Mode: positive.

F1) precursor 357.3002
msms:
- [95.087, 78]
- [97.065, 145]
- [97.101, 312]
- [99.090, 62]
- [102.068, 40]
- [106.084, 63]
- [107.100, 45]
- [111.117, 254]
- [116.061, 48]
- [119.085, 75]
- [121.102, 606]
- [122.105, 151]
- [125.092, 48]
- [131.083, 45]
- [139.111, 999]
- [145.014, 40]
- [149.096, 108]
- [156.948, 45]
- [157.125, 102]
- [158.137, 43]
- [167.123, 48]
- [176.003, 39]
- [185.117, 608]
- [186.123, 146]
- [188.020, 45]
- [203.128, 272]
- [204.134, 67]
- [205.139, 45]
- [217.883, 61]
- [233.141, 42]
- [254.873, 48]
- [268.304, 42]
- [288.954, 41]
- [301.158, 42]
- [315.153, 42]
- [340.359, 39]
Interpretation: Ion C21H41O4+, likely [M+H]+ of C21H40O4; structure open. (p = 0.93). Retention 14.9 min.

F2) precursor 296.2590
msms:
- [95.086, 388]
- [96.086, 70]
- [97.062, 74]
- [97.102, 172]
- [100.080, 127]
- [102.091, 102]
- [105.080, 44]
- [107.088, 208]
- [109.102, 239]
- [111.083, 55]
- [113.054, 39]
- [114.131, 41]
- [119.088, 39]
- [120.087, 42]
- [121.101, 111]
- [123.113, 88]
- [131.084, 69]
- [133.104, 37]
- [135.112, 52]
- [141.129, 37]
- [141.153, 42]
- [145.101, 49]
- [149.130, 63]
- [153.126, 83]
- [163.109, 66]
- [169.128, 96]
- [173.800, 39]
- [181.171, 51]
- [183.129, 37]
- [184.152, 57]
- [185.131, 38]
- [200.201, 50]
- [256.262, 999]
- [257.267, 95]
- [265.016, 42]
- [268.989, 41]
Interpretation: Composition C18H34NO2+; not identified further. (p = 0.91). Retention 14.5 min.

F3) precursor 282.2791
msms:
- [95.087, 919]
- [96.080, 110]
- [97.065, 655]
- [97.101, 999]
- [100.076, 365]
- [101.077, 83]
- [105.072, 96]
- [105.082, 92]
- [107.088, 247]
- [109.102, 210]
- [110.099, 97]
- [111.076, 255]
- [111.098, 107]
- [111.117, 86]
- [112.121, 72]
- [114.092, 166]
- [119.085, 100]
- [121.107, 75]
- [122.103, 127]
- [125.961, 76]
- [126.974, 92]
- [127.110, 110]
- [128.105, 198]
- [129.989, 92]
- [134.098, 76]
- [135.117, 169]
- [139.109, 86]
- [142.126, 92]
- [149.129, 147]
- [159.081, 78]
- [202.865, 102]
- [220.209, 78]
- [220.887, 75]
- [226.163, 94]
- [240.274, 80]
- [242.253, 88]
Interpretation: Composition C18H36NO+; not identified further. (p = 1.00). Retention 16.2 min.

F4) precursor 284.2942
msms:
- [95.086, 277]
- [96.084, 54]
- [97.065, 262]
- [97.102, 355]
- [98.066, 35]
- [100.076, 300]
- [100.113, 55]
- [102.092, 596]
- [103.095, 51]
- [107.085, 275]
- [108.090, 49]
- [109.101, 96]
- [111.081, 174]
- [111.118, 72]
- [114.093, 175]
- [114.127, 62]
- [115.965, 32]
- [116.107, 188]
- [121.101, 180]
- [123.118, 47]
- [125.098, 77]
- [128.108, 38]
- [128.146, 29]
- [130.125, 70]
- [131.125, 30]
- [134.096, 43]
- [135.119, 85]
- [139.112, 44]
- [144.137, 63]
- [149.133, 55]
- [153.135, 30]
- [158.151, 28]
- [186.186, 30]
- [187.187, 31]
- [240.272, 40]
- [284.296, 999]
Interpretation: Ion C18H38NO+, likely [M+H]+ of C18H37NO; structure open. (p = 0.93). Retention 14.4 min.

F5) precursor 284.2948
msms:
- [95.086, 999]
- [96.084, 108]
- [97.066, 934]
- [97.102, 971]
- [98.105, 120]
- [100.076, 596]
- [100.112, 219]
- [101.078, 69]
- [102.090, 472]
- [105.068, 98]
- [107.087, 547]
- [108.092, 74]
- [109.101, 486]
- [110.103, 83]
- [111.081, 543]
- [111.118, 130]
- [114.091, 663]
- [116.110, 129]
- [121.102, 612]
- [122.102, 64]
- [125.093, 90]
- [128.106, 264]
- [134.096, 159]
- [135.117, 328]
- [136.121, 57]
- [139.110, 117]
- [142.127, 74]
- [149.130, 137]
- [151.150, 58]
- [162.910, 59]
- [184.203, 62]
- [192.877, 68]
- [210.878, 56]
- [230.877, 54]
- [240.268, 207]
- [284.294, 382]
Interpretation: Ion C18H38NO+, likely [M+H]+ of C18H37NO; structure open. (p = 0.95). Retention 14.4 min.

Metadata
Species: Penicillium solitum
Acquired on: compact
Preparation in this study: Cultures grown on Cheese Curd Agar, extracted with acetonitrile, analysed by LC-MS/MS on a Bruker compact instrument.
Method: LC-MS/MS, Bruker compact
Medium: Cheese Curd Agar
Extract: acetonitrile
Genotype: laeA knockout
Title: 20200304 WT laeA P.solitum extracts
Repository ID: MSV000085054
